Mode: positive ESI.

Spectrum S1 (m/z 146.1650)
<58.066, 61> (C3H8N+ (loss of C4H12N2))
<72.081, 999> (C4H10N+ (*CCCCN))
<75.092, 74> (C3H11N2+ (loss of C4H9N))
<100.024, 129>
<112.112, 259>
<118.035, 70>
<128.019, 235>
<128.951, 173>
<129.138, 125> (C7H17N2+ (loss of NH3))
<146.165, 100> (C7H20N3+ precursor)
Result: spermidine, NCCCCNCCCN; C7H19N3, [M+H]+. No standard was run. Likely class: Organonitrogen compounds. Estimated probability 0.93. RT = 13 s.
Structure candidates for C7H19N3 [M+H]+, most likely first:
- 0.93 spermidine, NCCCCNCCCN
- 0.07 not listed

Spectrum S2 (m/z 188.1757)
<58.066, 112> (C3H8N+)
<72.081, 999> (C4H10N+ (*CCCCN))
<84.081, 247> (C5H10N+)
<100.076, 822> (C5H10NO+ (*CCCNC(C)=O))
<114.091, 231> (C6H12NO+ (loss of C3H10N2))
<117.102, 113> (C5H13N2O+ (*NCCCNC(C)=O))
<130.086, 137>
<171.149, 678> (C9H19N2O+ (loss of NH3))
<184.012, 301>
<188.176, 591> (C9H22N3O+ precursor)
Result: Level 2: N1-Acetylspermidine | C9H21N3O | [M+H]+ | CC(=O)NCCCNCCCCN. Belongs to Organic acids and derivatives / Carboximidic acids and derivatives. RT = 15 s

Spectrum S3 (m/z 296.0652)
<86.096, 164> (C5H12N+)
<98.919, 25>
<104.107, 999> (C5H14NO+ choline)
<105.110, 38>
<169.986, 34>
<236.992, 245> (C5H11KO6P+ (*CCOP(=O)([O-])OCC(O)CO))
<296.065, 210> (C8H20KNO6P+ precursor)
Result: Glycero-3-phosphocholine, C[N+](C)(C)CCOP(=O)([O-])OCC(O)CO; C8H20NO6P, [M+K]+. No standard was run. Likely class: Glycerophospholipids. Estimated probability 0.95. RT = 16 s.
Structure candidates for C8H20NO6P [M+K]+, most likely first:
- 0.95 Glycero-3-phosphocholine, C[N+](C)(C)CCOP(=O)([O-])OCC(O)CO
- 0.05 not listed

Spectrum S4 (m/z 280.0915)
<82.945, 23>
<86.096, 161> (C5H12N+)
<104.107, 803> (C5H14NO+ choline)
<221.018, 999> (C5H11NaO6P+ (*CCOP(=O)([O-])OCC(O)CO))
<222.021, 21>
<280.091, 391> (C8H20NNaO6P+ precursor)
Result: Glycero-3-phosphocholine, C[N+](C)(C)CCOP(=O)([O-])OCC(O)CO; C8H20NO6P, [M+Na]+. No standard was run. Likely class: Glycerophospholipids. Estimated probability 0.98. RT = 16 s.
Structure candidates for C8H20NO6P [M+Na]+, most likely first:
- 0.98 Glycero-3-phosphocholine, C[N+](C)(C)CCOP(=O)([O-])OCC(O)CO
- 0.02 not listed

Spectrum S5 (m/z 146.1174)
<60.081, 483> (C3H10N+ (loss of C4H6O2))
<72.081, 186> (C4H10N+ (loss of C3H6O2))
<84.081, 58> (C5H10N+ (loss of C2H6O2))
<87.044, 901> (C4H7O2+ (loss of C3H9N))
<88.047, 20>
<100.112, 188> (C6H14N+ (loss of CH2O2))
<112.112, 54>
<128.019, 27>
<129.138, 25>
<146.117, 999> (C7H16NO2+ precursor)
Result: The ion is C7H16NO2+. Estimated probability 1.00. RT = 17 s

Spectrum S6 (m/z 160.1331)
<55.055, 97> (C4H7+)
<59.049, 15>
<60.081, 296> (C3H10N+)
<70.065, 52> (C4H8N+ (loss of C4H10O2))
<83.049, 53> (C5H7O+ (loss of C3H11NO))
<101.060, 442> (C5H9O2+ (loss of C3H9N))
<113.071, 30>
<114.055, 13>
<133.034, 37>
<160.133, 999> (C8H18NO2+ precursor)
Result: The ion is C8H18NO2+. Estimated probability 1.00. RT = 17 s

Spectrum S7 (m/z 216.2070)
<70.065, 215> (C4H8N+)
<72.081, 999> (C4H10N+)
<84.081, 180> (C5H10N+)
<84.960, 226>
<128.107, 915> (C7H14NO+ (loss of C4H12N2))
<142.122, 85> (C8H16NO+ (loss of C3H10N2))
<170.029, 378>
<188.040, 139>
<199.180, 538> (C11H23N2O+ (loss of NH3))
<216.206, 637> (C11H26N3O+ precursor)
Result: C11H26N3O+; most likely C11H25N3O as [M+H]+. No structure assigned. Likely class: Carboximidic acids and derivatives. Estimated probability 0.96. RT = 20 s.
Structure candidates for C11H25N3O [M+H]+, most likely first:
- 0.11 CCCC(=O)NCCCNCCCCN (in silico)
- 0.04 N-[3-(4-aminobutylamino)propyl]-2-methylpropanamide, CC(C)C(=O)NCCCNCCCCN (in silico)
- 0.85 not listed

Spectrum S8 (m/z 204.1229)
<60.081, 158> (C3H10N+)
<84.044, 33>
<85.028, 999> (C4H5O2+)
<102.037, 174>
<102.055, 100> (C4H8NO2+)
<126.055, 44> (C6H8NO2+ (loss of C3H10O2))
<138.055, 27>
<144.102, 50> (C7H14NO2+ (loss of C2H4O2))
<145.049, 142> (C6H9O4+ (loss of C3H9N))
<204.122, 360> (C9H18NO4+ precursor)
Result: The ion is C9H18NO4+. Estimated probability 1.00. RT = 21 s

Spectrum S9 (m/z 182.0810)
<91.054, 94> (C7H7+ (loss of C2H5NO3))
<119.049, 221> (C8H7O+ (loss of CH5NO2))
<123.044, 360> (C7H7O2+ (loss of C2H5NO))
<131.019, 73>
<136.076, 999> (C8H10NO+ (loss of CH2O2))
<147.044, 194> (C9H7O2+ (loss of H2O + NH3))
<154.035, 104>
<159.013, 86>
<165.054, 423> (C9H9O3+ (loss of NH3))
<182.080, 129> (C9H12NO3+ precursor)
Result: C9H11NO3, seen as [M+H]+. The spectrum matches Tyrosine, NC(Cc1ccc(O)cc1)C(=O)O (MSI level 2). (Organic acids and derivatives > Carboxylic acids and derivatives). RT = 22 s

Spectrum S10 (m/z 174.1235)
<57.045, 155> (C2H5N2+)
<60.056, 101>
<70.065, 144> (C4H8N+)
<71.061, 206> (C3H7N2+)
<87.044, 263> (C4H7O2+ (loss of C3H9N3))
<104.071, 140> (C4H10NO2+ (loss of C3H6N2))
<116.070, 82> (C5H10NO2+ (loss of C2H6N2))
<130.097, 43> (C5H12N3O+ (loss of C2H4O))
<143.081, 64> (C6H11N2O2+ (loss of CH5N))
<174.124, 999> (C7H16N3O2+ precursor)
Result: C7H16N3O2+; most likely C7H15N3O2 as [M+H]+. No structure assigned. Likely class: Carboxylic acids and derivatives. Estimated probability 0.93. RT = 22 s.
Structure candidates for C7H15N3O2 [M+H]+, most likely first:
- 0.21 CN=C(NC)NCCCC(=O)O (in silico)
- 0.79 not listed

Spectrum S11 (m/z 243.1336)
<70.065, 292> (C4H8N+)
<82.065, 320> (C5H8N+)
<84.081, 484> (C5H10N+)
<124.076, 999> (C7H10NO+)
<129.102, 109> (C6H13N2O+)
<165.102, 379> (C9H13N2O+ (loss of C2H6O3))
<166.086, 548> (C9H12NO2+ (loss of C2H7NO2))
<183.112, 536> (C9H15N2O2+ (loss of C2H4O2))
<225.124, 215>
<243.134, 232> (C11H19N2O4+ precursor)
Result: The ion is C11H19N2O4+. Estimated probability 0.98. RT = 22 s

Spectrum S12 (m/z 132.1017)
<72.937, 131>
<86.096, 489> (C5H12N+ (loss of CH2O2))
<87.055, 39>
<90.055, 999> (C3H8NO2+ (loss of C3H6))
<90.903, 39>
<90.948, 45>
<91.058, 21>
<113.964, 69>
<114.066, 22>
Result: C6H14NO2+; most likely C6H13NO2 as [M+H]+. No structure assigned. Likely class: Carboxylic acids and derivatives. Estimated probability 0.99. RT = 23 s.
Structure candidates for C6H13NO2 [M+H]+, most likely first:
- 0.26 2-(propan-2-ylamino)propanoic acid, CC(C)NC(C)C(=O)O
- 0.07 Leucine, CC(C)CC(N)C(=O)O
- 0.67 not listed

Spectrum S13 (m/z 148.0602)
<84.044, 999> (C4H6NO+ (loss of CH2O2 + H2O))
<84.081, 126>
<85.011, 46>
<88.039, 45> (C3H6NO2+ (loss of C2H4O2))
<102.055, 302> (C4H8NO2+ (loss of CH2O2))
<119.049, 177>
<130.029, 76>
<130.050, 247> (C5H8NO3+ (loss of H2O))
<130.966, 46>
<148.059, 50> (C5H10NO4+ precursor)
Result: glutamic acid, NC(CCC(=O)O)C(=O)O; C5H9NO4, [M+H]+. No standard was run. Likely class: Carboxylic acids and derivatives. Estimated probability 0.92. RT = 23 s.
Structure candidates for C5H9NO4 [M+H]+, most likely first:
- 0.92 glutamic acid, NC(CCC(=O)O)C(=O)O
- 0.08 not listed

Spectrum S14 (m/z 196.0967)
<55.055, 309> (C4H7+)
<59.050, 38>
<72.938, 23>
<83.049, 104> (C5H7O+)
<96.044, 999> (C5H6NO+)
<101.060, 676> (C5H9O2+ (loss of C5H5NO))
<113.964, 109>
<131.974, 47>
<136.047, 30>
<196.096, 756> (C10H14NO3+ precursor)
Result: The ion is C10H14NO3+. Estimated probability 0.99. RT = 24 s.
Structure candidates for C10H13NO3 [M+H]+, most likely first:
- 0.14 5-(4-oxo-1-pyridinyl)pentanoic acid, O=C(O)CCCCn1ccc(=O)cc1
- 0.03 O=C([O-])CCCC[n+]1cccc(O)c1 (in silico)
- 0.83 not listed

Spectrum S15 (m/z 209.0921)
<74.024, 264> (C2H4NO2+)
<94.065, 999> (C6H8N+)
<101.060, 328>
<110.060, 576>
<136.076, 401> (C8H10NO+ (loss of C2H3NO2))
<146.060, 502> (C9H8NO+ (loss of CH5NO2))
<150.055, 201> (C8H8NO2+ (loss of C2H5NO))
<163.086, 205> (C9H11N2O+ (loss of CH2O2))
<182.067, 290>
<192.065, 315> (C10H10NO3+ (loss of NH3))
Result: Tentative: Kynurenine (C10H12N2O3, [M+H]+), Nc1ccccc1C(=O)CC(N)C(=O)O, or a close isomer. Belongs to Organooxygen compounds. RT = 30 s

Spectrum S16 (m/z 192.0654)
<94.065, 276> (C6H8N+ (loss of C4H2O3))
<99.008, 141> (C4H3O3+ (loss of C6H7N))
<104.049, 120> (C7H6N+ (loss of C3H4O3))
<132.045, 77> (C8H6NO+ (loss of C2H4O2))
<146.060, 999> (C9H8NO+ (loss of CH2O2))
<147.063, 53>
<150.055, 317> (C8H8NO2+ (loss of C2H2O))
<164.071, 51> (C9H10NO2+ (loss of CO))
<174.055, 299> (C10H8NO2+ (loss of H2O))
<192.065, 180> (C10H10NO3+ precursor)
Result: The ion is C10H10NO3+. Estimated probability 1.00. RT = 30 s

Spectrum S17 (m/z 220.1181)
<60.045, 258>
<86.096, 195> (C5H12N+)
<90.055, 999> (C3H8NO2+)
<98.024, 111> (C4H4NO2+)
<116.034, 145> (C4H6NO3+ (*C(O)=NCCC(=O)O))
<124.076, 144> (C7H10NO+ (loss of C2H8O4))
<132.102, 183>
<184.097, 233> (C9H14NO3+ (loss of 2 H2O))
<202.107, 309> (C9H16NO4+ (loss of H2O))
<220.118, 237> (C9H18NO5+ precursor)
Result: [M+H]+, C9H17NO5, CC(C)(CO)C(O)C(O)=NCCC(=O)O, pantothenic acid [level 2]. (Organic oxygen compounds / Organooxygen compounds). RT = 32 s

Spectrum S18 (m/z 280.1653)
<72.081, 36>
<84.081, 999> (C5H10N+)
<86.097, 36>
<104.107, 181> (C5H14NO+)
<143.118, 138> (C7H15N2O+)
<176.070, 259> (C10H10NO2+)
<221.019, 218>
<235.108, 122> (C12H15N2O3+ (loss of C2H7N))
<262.154, 34>
<280.165, 188> (C14H22N3O3+ precursor)
Result: Tentative composition C14H22N3O3+. Estimated probability 0.66. RT = 33 s

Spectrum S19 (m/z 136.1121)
<76.933, 12>
<91.054, 230> (C7H7+ (loss of C2H7N))
<94.065, 20> (C6H8N+ (loss of C3H6))
<107.049, 17>
<109.065, 16>
<110.035, 10>
<118.065, 155>
<119.049, 110>
<121.088, 56> (C8H11N+•)
<136.112, 999> (C9H14N+ precursor)
Result: The ion is C9H14N+. Estimated probability 1.00. RT = 35 s

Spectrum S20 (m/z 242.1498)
<83.060, 999> (C4H7N2+)
<84.044, 191> (C4H6NO+)
<84.081, 44> (C5H10N+)
<86.097, 270> (C5H12N+)
<132.102, 175> (C6H14NO2+)
<196.105, 34>
<196.144, 282> (C10H18N3O+ (loss of CH2O2))
<197.128, 200> (C10H17N2O2+ (loss of CH3NO))
<225.159, 66>
<242.149, 703> (C11H20N3O3+ precursor)
Result: The ion is C11H20N3O3+. Likely class: Carboxylic acids and derivatives. Estimated probability 0.99. RT = 35 s.
Structure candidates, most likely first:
- 0.08 Gln-Leu, CC(C)CC(NC(=O)C(N)CCC(N)=O)C(=O)O as [M+H-H2O]+
- 0.06 CC(C)CC1NC(=O)C(CCC(N)=O)NC1=O as [M+H]+
- 0.03 Gln-Ile, CCC(C)C(NC(=O)C(N)CCC(N)=O)C(=O)O as [M+H-H2O]+
- 0.83 not listed

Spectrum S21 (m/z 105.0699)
<53.039, 44> (C4H5+ (loss of C4H4))
<58.066, 9>
<60.081, 8>
<79.054, 235> (C6H7+ (loss of C2H2))
<80.058, 10>
<95.049, 26>
<103.054, 190>
<105.070, 999> (C8H9+ precursor)
Result: The ion is C8H9+. Estimated probability 1.00. RT = 39 s

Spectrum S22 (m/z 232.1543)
<60.081, 126> (C3H10N+)
<74.060, 72>
<84.960, 71>
<85.028, 999> (C4H5O2+)
<86.096, 171>
<144.101, 22> (C7H14NO2+ (loss of C4H8O2))
<158.927, 24>
<173.081, 138> (C8H13O4+ (loss of C3H9N))
<176.937, 27>
<232.154, 300> (C11H22NO4+ precursor)
Result: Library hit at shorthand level: CAR 4:0 | C11H22NO4 | [M]+. (acylcarnitine). RT = 40 s

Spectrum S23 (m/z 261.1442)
<84.044, 340> (C4H6NO+)
<86.096, 999> (C5H12N+)
<130.050, 139> (C5H8NO3+)
<132.102, 619> (C6H14NO2+)
<198.112, 145> (C10H16NO3+ (loss of CH5NO2))
<244.118, 61> (C11H18NO5+ (loss of NH3))
<261.144, 112> (C11H21N2O5+ precursor)
Result: [M+H]+ of gamma-Glutamylleucine (C11H20N2O5); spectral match. OC(CCC(N)C(=O)O)=NC(CC(C)C)C(=O)O Isomers are not excluded. Belongs to Carboxylic acids and derivatives. RT = 63 s

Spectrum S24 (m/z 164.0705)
<54.998, 5>
<97.935, 6>
<100.024, 6>
<103.114, 6>
<122.060, 115> (C7H8NO+ (loss of C2H2O))
<136.075, 22> (C8H10NO+ (loss of CO))
<140.972, 9>
<146.060, 51> (C9H8NO+ (loss of H2O))
<164.071, 999> (C9H10NO2+ precursor)
Result: C9H10NO2+; most likely C9H9NO2 as [M+H]+. No structure assigned. Estimated probability 0.81. RT = 69 s.
Structure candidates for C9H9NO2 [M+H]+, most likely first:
- 0.08 7-Hydroxy-3,4-dihydrocarbostyril, O=C1CCc2ccc(O)cc2N1
- 0.03 O=C1CCc2cc(O)ccc2N1
- 0.03 O=C1CCc2cccc(O)c2N1
- 0.86 not listed

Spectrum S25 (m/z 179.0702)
<56.965, 96>
<58.065, 32>
<97.991, 44>
<116.002, 22>
<119.049, 51> (C8H7O+ (loss of C2H4O2))
<123.044, 313> (C7H7O2+ (loss of C3H4O))
<133.065, 44> (C9H9O+ (loss of CH2O2))
<151.075, 92> (C9H11O2+ (loss of CO))
<161.059, 125> (C10H9O2+ (loss of H2O))
<179.070, 999> (C10H11O3+ precursor)
Result: C10H11O3+; most likely C10H10O3 as [M+H]+. No structure assigned. Estimated probability 0.92. RT = 132 s.
Structure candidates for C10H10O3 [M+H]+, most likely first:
- 0.17 5,6-dihydroxy-2-methyl-2,3-dihydroinden-1-one, CC1Cc2cc(O)c(O)cc2C1=O
- 0.04 3-(3,4-dihydroxyphenyl)-2-methylprop-2-enal, CC(C=O)=Cc1ccc(O)c(O)c1
- 0.03 6,7-dihydroxy-3,4-dihydro-2H-naphthalen-1-one, O=C1CCCc2cc(O)c(O)cc21
- 0.76 not listed

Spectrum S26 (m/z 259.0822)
<50.030, 12>
<99.129, 17>
<115.836, 19>
<170.071, 19> (C10H8N3+ (loss of C2H3NO3))
<188.082, 154> (C10H10N3O+ (loss of C2HNO2))
<232.071, 137> (C11H10N3O3+ (loss of HCN))
<259.082, 999> (C12H11N4O3+ precursor)
Result: C12H11N4O3+; most likely C12H10N4O3 as [M+H]+. No structure assigned. Likely class: Pteridines and derivatives. Estimated probability 0.96. RT = 141 s.
Structure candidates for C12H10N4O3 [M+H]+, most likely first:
- 0.09 8-methoxy-7-methyl-1H-benzo[g]pteridine-2,4-dione, COc1cc2nc3[nH]c(=O)[nH]c(=O)c3nc2cc1C
- 0.07 11-hydroxylumichrome, Cc1cc2nc3[nH]c(=O)[nH]c(=O)c3nc2cc1CO
- 0.84 not listed

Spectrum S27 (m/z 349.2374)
<88.954, 32>
<135.117, 35> (C10H15+)
<159.116, 40> (C12H15+)
<211.145, 40>
<283.205, 146> (C20H27O+ (loss of CH6O3))
<295.205, 140> (C21H27O+ (loss of 3 H2O))
<301.216, 68> (C20H29O2+ (loss of CH4O2))
<313.214, 64>
<331.228, 44>
<349.237, 999> (C21H33O4+ precursor)
Result: The ion is C21H33O4+. Estimated probability 0.96. RT = 142 s

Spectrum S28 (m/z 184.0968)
<72.034, 20>
<84.959, 133>
<96.081, 22>
<102.970, 22>
<110.060, 131> (C6H8NO+ (loss of C3H6O2))
<122.096, 34>
<124.076, 999> (C7H10NO+ (loss of C2H4O2))
<138.091, 263> (C8H12NO+ (loss of CH2O2))
<166.086, 235> (C9H12NO2+ (loss of H2O))
<184.096, 560> (C9H14NO3+ precursor)
Result: C9H14NO3+; most likely C9H13NO3 as [M+H]+. No structure assigned. Estimated probability 0.91. RT = 146 s.
Structure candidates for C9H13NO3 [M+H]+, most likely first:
- 0.07 CC1(C)OC(=O)C2C(=O)NCCC21
- 0.04 O=C(O)CC12CCCN1C(=O)CC2 (in silico)
- 0.89 not listed

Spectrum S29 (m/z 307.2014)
<122.096, 444> (C8H12N+)
<126.091, 105> (C7H12NO+)
<138.982, 24>
<164.107, 100> (C10H14NO+)
<182.117, 999> (C10H16NO2+)
<183.121, 26>
<210.960, 29>
<247.180, 217> (C15H23N2O+ (loss of C2H4O2))
<254.021, 23>
<307.203, 53> (C17H27N2O3+ precursor)
Result: Tentative composition C17H27N2O3+. Estimated probability 0.51. RT = 148 s

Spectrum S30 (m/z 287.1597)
<61.040, 60>
<85.040, 999> (C3H5N2O+)
<185.116, 65> (C10H17O3+)
<251.139, 223> (C13H19N2O3+ (loss of 2 H2O))
<261.041, 48>
<269.148, 94>
<274.217, 50>
<281.884, 56>
<287.160, 699> (C13H23N2O5+ precursor)
Result: C13H23N2O5+; most likely C13H22N2O5 as [M+H]+. No structure assigned. Estimated probability 0.83. RT = 156 s.
Structure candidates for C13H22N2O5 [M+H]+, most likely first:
- 0.13 O=C(O)CCCCCCCC(C(=O)O)C1CNC(=O)N1 (in silico)
- 0.87 not listed

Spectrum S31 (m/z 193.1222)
<58.065, 75>
<91.054, 60> (C7H7+)
<105.070, 106> (C8H9+ (loss of C4H8O2))
<131.085, 59> (C10H11+ (loss of C2H6O2))
<133.101, 999> (C10H13+ (loss of C2H4O2))
<135.044, 243> (C8H7O2+ (loss of C4H10))
<135.080, 46> (C9H11O+ (loss of C3H6O))
<147.117, 155> (C11H15+ (loss of CH2O2))
<175.111, 142> (C12H15O+ (loss of H2O))
<193.121, 226> (C12H17O2+ precursor)
Result: The ion is C12H17O2+. Estimated probability 1.00. RT = 156 s

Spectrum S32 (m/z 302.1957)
<55.055, 98> (C4H7+)
<84.081, 97> (C5H10N+)
<100.076, 92> (C5H10NO+)
<101.060, 186> (C5H9O2+)
<112.076, 632> (C6H10NO+)
<140.070, 412> (C7H10NO2+)
<166.122, 52> (C10H16NO+)
<184.133, 225> (C10H18NO2+)
<266.175, 310> (C15H24NO3+ (loss of 2 H2O))
<302.195, 999> (C15H28NO5+ precursor)
Result: C15H28NO5+; most likely C15H27NO5 as [M+H]+. No structure assigned. Likely class: Fatty Acyls. Estimated probability 0.93. RT = 157 s

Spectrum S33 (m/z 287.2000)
<95.085, 124> (C7H11+)
<131.085, 93> (C10H11+)
<145.101, 118> (C11H13+)
<147.117, 84> (C11H15+)
<159.116, 73> (C12H15+)
<171.116, 81> (C13H15+)
<185.132, 74> (C14H17+)
<227.179, 495> (C17H23+ (loss of C2H4O2))
<269.189, 84> (C19H25O+ (loss of H2O))
<287.200, 999> (C19H27O2+ precursor)
Result: The ion is C19H27O2+. Estimated probability 0.99. RT = 159 s

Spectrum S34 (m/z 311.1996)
<85.065, 625> (C5H9O+)
<183.117, 109> (C14H15+)
<209.132, 108> (C16H17+)
<223.148, 88> (C17H19+ (loss of C4H8O2))
<241.158, 154> (C17H21O+ (loss of C4H6O))
<251.180, 159> (C19H23+ (loss of C2H4O2))
<267.174, 81> (C19H23O+ (loss of C2H4O))
<269.190, 226> (C19H25O+ (loss of C2H2O))
<293.189, 259> (C21H25O+ (loss of H2O))
<311.200, 999> (C21H27O2+ precursor)
Result: The ion is C21H27O2+. Estimated probability 0.99. RT = 159 s

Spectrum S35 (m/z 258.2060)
<70.065, 33> (C4H8N+)
<81.070, 17>
<95.085, 21> (C7H11+)
<222.185, 102> (C14H24NO+ (loss of 2 H2O))
<240.195, 498> (C14H26NO2+ (loss of H2O))
<241.199, 40>
<258.206, 999> (C14H28NO3+ precursor)
Result: C14H28NO3+; most likely C14H27NO3 as [M+H]+. No structure assigned. Estimated probability 0.95. RT = 159 s.
Structure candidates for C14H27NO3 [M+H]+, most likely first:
- 0.21 CC1NC(CCCCCCCC(=O)O)CCC1O
- 0.79 not listed

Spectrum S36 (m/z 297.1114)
<123.044, 835> (C7H7O2+)
<145.065, 177> (C10H9O+)
<149.060, 441> (C9H9O2+)
<161.059, 217> (C10H9O2+)
<187.075, 350> (C12H11O2+)
<232.928, 99>
<251.106, 132> (C17H15O2+ (loss of CH2O2))
<255.102, 121> (C16H15O3+ (loss of C2H2O))
<279.101, 747> (C18H15O3+ (loss of H2O))
<297.111, 999> (C18H17O4+ precursor)
Result: The ion is C18H17O4+. Estimated probability 1.00. RT = 159 s

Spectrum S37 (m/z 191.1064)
<93.070, 140> (C7H9+ (loss of C5H6O2))
<119.086, 146> (C9H11+ (loss of C3H4O2))
<131.085, 690> (C10H11+ (loss of C2H4O2))
<135.117, 206> (C10H15+ (loss of C2O2))
<145.101, 502> (C11H13+ (loss of CH2O2))
<147.080, 147> (C10H11O+ (loss of C2H4O))
<149.096, 437> (C10H13O+ (loss of C2H2O))
<163.112, 999> (C11H15O+ (loss of CO))
<173.096, 190> (C12H13O+ (loss of H2O))
<191.106, 729> (C12H15O2+ precursor)
Result: The ion is C12H15O2+. May be an in-source fragment. Estimated probability 1.00. RT = 159 s

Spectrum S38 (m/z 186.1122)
<55.055, 38>
<83.086, 127> (C6H11+)
<86.097, 21>
<126.091, 999> (C7H12NO+ (loss of C2H4O2))
<127.095, 43>
<186.112, 263> (C9H16NO3+ precursor)
Result: The ion is C9H16NO3+. Estimated probability 0.99. RT = 160 s

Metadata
Organism or sample type: Rattus
Acquired on: Q Exactive
Preparation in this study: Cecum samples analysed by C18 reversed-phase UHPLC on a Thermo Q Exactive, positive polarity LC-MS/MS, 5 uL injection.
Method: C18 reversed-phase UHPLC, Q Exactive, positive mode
Material: cecum
Study: SEED - Rat Cecum
